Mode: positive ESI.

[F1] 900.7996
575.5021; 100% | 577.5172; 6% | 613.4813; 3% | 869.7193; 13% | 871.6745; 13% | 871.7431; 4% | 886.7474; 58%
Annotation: Tentative composition C57H106NO6+. Retention time: 9.8 min.
Assigned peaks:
575.5021 C37H67O4+
577.5172 C37H69O4+

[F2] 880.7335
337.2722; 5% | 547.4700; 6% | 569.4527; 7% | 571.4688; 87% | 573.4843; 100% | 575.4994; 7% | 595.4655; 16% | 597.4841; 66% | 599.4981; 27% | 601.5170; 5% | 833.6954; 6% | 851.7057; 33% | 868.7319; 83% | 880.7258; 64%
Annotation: Level 4: C56H98NO6+. Retention time: 9.9 min.
Assigned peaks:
337.2722 C21H37O3+
547.4700 C35H63O4+
569.4527 C37H61O4+
571.4688 C37H63O4+
573.4843 C37H65O4+
575.4994 C37H67O4+
597.4841 C39H65O4+
601.5170 C39H69O4+
833.6954 C55H93O5+
851.7057 C55H95O6+

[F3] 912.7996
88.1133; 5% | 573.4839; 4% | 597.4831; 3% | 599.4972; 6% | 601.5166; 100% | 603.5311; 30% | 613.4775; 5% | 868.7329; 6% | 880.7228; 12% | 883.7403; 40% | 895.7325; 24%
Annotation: Level 3: TG 55:5 | C58H102O6 | [M+NH4]+. Only the total of carbons and double bonds is known. Retention time: 9.9 min.
Assigned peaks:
601.5166 C39H69O4+
603.5311 C39H71O4+
613.4775 C39H65O5+
868.7329 C55H98NO6+

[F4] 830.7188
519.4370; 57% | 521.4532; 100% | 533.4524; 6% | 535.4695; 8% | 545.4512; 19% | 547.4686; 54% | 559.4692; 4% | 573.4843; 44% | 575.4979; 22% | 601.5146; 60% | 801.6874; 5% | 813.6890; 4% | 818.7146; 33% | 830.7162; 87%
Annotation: triacylglycerol; TG 49:4; C52H92O6; [M+NH4]+. Retention time: 9.9 min.
Assigned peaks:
519.4370 C33H59O4+
521.4532 C33H61O4+
533.4524 C34H61O4+
535.4695 C34H63O4+
547.4686 C35H63O4+
559.4692 C36H63O4+
573.4843 C37H65O4+
601.5146 C39H69O4+
830.7162 C52H96NO6+ (precursor)

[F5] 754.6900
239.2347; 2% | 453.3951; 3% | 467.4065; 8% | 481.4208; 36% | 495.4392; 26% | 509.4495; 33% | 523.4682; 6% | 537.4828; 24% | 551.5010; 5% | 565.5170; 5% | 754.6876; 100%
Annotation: Lipid: TG 43:0 (C46H88O6, [M+NH4]+). Retention time: 9.9 min.
Assigned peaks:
453.3951 C28H53O4+
467.4065 C29H55O4+
495.4392 C31H59O4+
523.4682 C33H63O4+
551.5010 C35H67O4+
565.5170 C36H69O4+
754.6876 C46H92NO6+ (precursor)

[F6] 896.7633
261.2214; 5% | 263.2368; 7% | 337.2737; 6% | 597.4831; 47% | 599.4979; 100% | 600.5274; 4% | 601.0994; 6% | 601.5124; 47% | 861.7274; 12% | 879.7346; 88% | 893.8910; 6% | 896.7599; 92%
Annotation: Precursor ion composition C57H102NO6+; no structure assigned. Retention time: 10.1 min.
Assigned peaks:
261.2214 C18H29O+
263.2368 C18H31O+
337.2737 C21H37O3+
597.4831 C39H65O4+
861.7274 C57H97O5+
896.7599 C57H102NO6+ (precursor)

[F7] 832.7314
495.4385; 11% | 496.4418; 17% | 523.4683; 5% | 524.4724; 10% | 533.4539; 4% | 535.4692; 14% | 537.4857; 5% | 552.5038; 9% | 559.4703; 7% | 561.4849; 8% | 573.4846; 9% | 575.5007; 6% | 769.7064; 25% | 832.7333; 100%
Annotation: [M+NH4]+ of TG 49:3, C52H94O6 (rule-based lipid annotation). Retention time: 10.1 min.
Assigned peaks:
495.4385 C31H59O4+
523.4683 C33H63O4+
533.4539 C34H61O4+
535.4692 C34H63O4+
537.4857 C34H65O4+
559.4703 C36H63O4+
561.4849 C36H65O4+
573.4846 C37H65O4+
575.5007 C37H67O4+
769.7064 C51H93O4+
832.7333 C52H98NO6+ (precursor)

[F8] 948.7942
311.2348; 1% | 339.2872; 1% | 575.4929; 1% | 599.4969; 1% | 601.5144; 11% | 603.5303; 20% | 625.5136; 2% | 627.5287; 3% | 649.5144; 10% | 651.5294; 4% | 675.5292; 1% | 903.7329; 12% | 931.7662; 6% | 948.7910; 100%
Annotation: Level 4: C61H106NO6+. Retention time: 10.3 min.
Assigned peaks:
311.2348 C22H31O+
339.2872 C21H39O3+
601.5144 C39H69O4+
603.5303 C39H71O4+
649.5144 C43H69O4+
651.5294 C43H71O4+
675.5292 C45H71O4+
948.7910 C61H106NO6+ (precursor)

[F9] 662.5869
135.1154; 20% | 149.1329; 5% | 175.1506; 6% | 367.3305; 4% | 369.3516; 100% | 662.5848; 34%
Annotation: Level 3: CE 18:4 | C45H72O2 | [M+NH4]+. The chain is known only by its carbons and double bonds. Retention time: 10.4 min.
Assigned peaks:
149.1329 C11H17+
369.3516 C27H45+
662.5848 C45H76NO2+ (precursor)

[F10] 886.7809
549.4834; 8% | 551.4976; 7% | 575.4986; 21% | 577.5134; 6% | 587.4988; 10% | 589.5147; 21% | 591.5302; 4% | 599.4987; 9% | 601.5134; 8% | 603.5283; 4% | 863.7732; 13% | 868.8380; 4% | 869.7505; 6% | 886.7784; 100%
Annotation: Composition C56H104NO6+; not identified further. Class: Glycerolipids. Confidence 0.99. Retention time: 10.4 min.
Assigned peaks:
549.4834 C35H65O4+
575.4986 C37H67O4+
587.4988 C38H67O4+
589.5147 C38H69O4+
591.5302 C38H71O4+
599.4987 C39H67O4+
886.7784 C56H104NO6+ (precursor)

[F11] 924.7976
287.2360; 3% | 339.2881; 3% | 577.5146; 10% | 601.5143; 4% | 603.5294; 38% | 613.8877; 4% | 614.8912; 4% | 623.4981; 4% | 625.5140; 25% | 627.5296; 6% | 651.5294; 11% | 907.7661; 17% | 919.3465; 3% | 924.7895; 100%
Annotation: The ion is best explained as C59H106NO6+. Retention time: 10.4 min.
Assigned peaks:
287.2360 C20H31O+
339.2881 C21H39O3+
577.5146 C37H69O4+
601.5143 C39H69O4+
625.5140 C41H69O4+
627.5296 C41H71O4+
651.5294 C43H71O4+
924.7895 C59H106NO6+ (precursor)

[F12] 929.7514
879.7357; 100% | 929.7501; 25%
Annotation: Tentative composition C59H102NaO6+. Retention time: 10.5 min.
Assigned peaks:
879.7357 C55H100NaO6+
929.7501 C59H102NaO6+ (precursor)

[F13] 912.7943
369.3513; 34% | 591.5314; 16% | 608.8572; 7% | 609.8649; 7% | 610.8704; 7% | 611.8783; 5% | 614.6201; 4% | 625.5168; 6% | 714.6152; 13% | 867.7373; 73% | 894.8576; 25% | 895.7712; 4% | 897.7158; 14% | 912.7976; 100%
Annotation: Level 3: TG 55:5 | C58H102O6 | [M+NH4]+. Sum composition; the individual chains are not resolved. Retention time: 10.5 min.
Assigned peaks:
369.3513 C27H45+
591.5314 C38H71O4+
614.6201 C42H80NO+
625.5168 C41H69O4+
714.6152 C46H82O5+•
867.7373 C56H99O6+
895.7712 C58H103O6+
912.7976 C58H106NO6+ (precursor)

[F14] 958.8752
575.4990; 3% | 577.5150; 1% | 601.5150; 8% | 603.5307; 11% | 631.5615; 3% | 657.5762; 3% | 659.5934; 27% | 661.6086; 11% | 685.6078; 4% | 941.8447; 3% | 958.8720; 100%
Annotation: Level 3: TG 58:3 | C61H112O6 | [M+NH4]+. Retention time: 11.1 min.
Assigned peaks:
575.4990 C37H67O4+
601.5150 C39H69O4+
603.5307 C39H71O4+
631.5615 C41H75O4+
657.5762 C43H77O4+
659.5934 C43H79O4+
661.6086 C43H81O4+
685.6078 C45H81O4+
958.8720 C61H116NO6+ (precursor)

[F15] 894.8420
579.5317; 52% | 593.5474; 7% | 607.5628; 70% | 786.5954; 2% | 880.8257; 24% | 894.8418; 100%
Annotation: Composition C56H112NO6+; not identified further. Class: Glycerolipids. Confidence 1.00. Retention time: 11.2 min.
Assigned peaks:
579.5317 C37H71O4+
593.5474 C38H73O4+
607.5628 C39H75O4+
880.8257 C55H110NO6+
894.8418 C56H112NO6+ (precursor)

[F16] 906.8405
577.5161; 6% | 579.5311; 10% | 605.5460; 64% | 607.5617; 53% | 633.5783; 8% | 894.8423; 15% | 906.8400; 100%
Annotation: Composition C57H112NO6+; not identified further. Class: Glycerolipids. Confidence 1.00. Retention time: 11.2 min.
Assigned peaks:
577.5161 C37H69O4+
579.5311 C37H71O4+
605.5460 C39H73O4+
607.5617 C39H75O4+
633.5783 C41H77O4+
906.8400 C57H112NO6+ (precursor)

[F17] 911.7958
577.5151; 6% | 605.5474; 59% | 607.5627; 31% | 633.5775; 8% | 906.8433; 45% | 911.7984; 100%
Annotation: Tentative composition C57H108NaO6+. Retention time: 11.2 min.

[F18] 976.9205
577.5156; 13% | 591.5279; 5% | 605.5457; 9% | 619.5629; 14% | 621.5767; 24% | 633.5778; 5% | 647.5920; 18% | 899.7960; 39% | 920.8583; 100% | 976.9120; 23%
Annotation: Composition C62H122NO6+; not identified further. Class: Glycerolipids. Confidence 0.98. Retention time: 11.2 min.
Assigned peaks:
577.5156 C37H69O4+
605.5457 C39H73O4+
619.5629 C40H75O4+
621.5767 C40H77O4+
633.5778 C41H77O4+
647.5920 C42H79O4+
920.8583 C58H114NO6+

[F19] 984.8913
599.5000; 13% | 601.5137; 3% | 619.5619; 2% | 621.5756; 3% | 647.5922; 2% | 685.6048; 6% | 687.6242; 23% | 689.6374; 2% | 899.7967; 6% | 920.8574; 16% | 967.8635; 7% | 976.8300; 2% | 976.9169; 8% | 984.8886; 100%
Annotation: Composition C63H118NO6+; not identified further. Class: Glycerolipids. Confidence 1.00. Retention time: 11.2 min.
Assigned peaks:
599.5000 C39H67O4+
619.5619 C40H75O4+
647.5922 C42H79O4+
687.6242 C45H83O4+
899.7967 C57H105NO6+•
920.8574 C58H114NO6+
967.8635 C63H115O6+
984.8886 C63H118NO6+ (precursor)

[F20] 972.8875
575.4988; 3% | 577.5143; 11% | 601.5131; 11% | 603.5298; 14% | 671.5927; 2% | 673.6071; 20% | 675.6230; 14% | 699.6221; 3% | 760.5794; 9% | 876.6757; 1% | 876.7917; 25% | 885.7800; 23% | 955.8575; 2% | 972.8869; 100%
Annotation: Composition C62H118NO6+; not identified further. Class: Glycerolipids. Confidence 1.00. Retention time: 11.2 min.
Assigned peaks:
575.4988 C37H67O4+
577.5143 C37H69O4+
603.5298 C39H71O4+
671.5927 C44H79O4+
675.6230 C44H83O4+
876.7917 C59H104O4+•
972.8869 C62H118NO6+ (precursor)

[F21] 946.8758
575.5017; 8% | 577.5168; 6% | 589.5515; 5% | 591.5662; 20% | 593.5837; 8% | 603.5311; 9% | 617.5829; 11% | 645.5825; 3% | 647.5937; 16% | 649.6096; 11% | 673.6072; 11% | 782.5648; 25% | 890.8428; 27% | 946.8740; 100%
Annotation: Level 3: TG 57:2 | C60H112O6 | [M+NH4]+. Only the total of carbons and double bonds is known. Retention time: 11.3 min.
Assigned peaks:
575.5017 C37H67O4+
577.5168 C37H69O4+
589.5515 C39H73O3+
591.5662 C39H75O3+
593.5837 C39H77O3+
603.5311 C39H71O4+
617.5829 C41H77O3+
645.5825 C42H77O4+
647.5937 C42H79O4+
649.6096 C42H81O4+
946.8740 C60H116NO6+ (precursor)

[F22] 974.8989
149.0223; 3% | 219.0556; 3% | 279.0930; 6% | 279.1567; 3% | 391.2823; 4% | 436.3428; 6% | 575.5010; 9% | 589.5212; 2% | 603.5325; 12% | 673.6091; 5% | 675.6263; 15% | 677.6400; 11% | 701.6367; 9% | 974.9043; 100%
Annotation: Composition C62H120NO6+; not identified further. Class: Glycerolipids. Confidence 1.00. Retention time: 11.6 min.
Assigned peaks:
149.0223 C8H5O3+
391.2823 C24H39O4+
436.3428 C26H46NO4+
575.5010 C37H67O4+
589.5212 C38H69O4+
603.5325 C39H71O4+
673.6091 C44H81O4+
675.6263 C44H83O4+
677.6400 C44H85O4+
974.9043 C62H120NO6+ (precursor)

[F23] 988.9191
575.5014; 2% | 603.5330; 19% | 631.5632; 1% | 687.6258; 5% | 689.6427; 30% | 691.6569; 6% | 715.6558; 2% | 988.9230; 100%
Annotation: Lipid: TG 60:2 (C63H118O6, [M+NH4]+). Only the total of carbons and double bonds is known. Retention time: 11.7 min.
Assigned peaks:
575.5014 C37H67O4+
603.5330 C39H71O4+
631.5632 C41H75O4+
687.6258 C45H83O4+
689.6427 C45H85O4+
691.6569 C45H87O4+
715.6558 C47H87O4+
988.9230 C63H122NO6+ (precursor)

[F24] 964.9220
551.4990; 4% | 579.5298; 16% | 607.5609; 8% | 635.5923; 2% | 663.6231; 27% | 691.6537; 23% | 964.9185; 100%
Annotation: Lipid: TG 58:0 (C61H118O6, [M+NH4]+). Retention time: 11.9 min.
Assigned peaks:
551.4990 C35H67O4+
607.5609 C39H75O4+
635.5923 C41H79O4+
663.6231 C43H83O4+
964.9185 C61H122NO6+ (precursor)

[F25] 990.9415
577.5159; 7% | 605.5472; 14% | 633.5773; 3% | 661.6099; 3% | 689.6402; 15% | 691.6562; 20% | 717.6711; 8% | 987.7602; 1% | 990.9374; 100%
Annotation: Lipid: TG 60:1 (C63H120O6, [M+NH4]+). Only the total of carbons and double bonds is known. Retention time: 12.0 min.
Assigned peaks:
577.5159 C37H69O4+
605.5472 C39H73O4+
633.5773 C41H77O4+
661.6099 C43H81O4+
689.6402 C45H85O4+
691.6562 C45H87O4+
717.6711 C47H89O4+
990.9374 C63H124NO6+ (precursor)

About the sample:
Run type: pooled QC
Title: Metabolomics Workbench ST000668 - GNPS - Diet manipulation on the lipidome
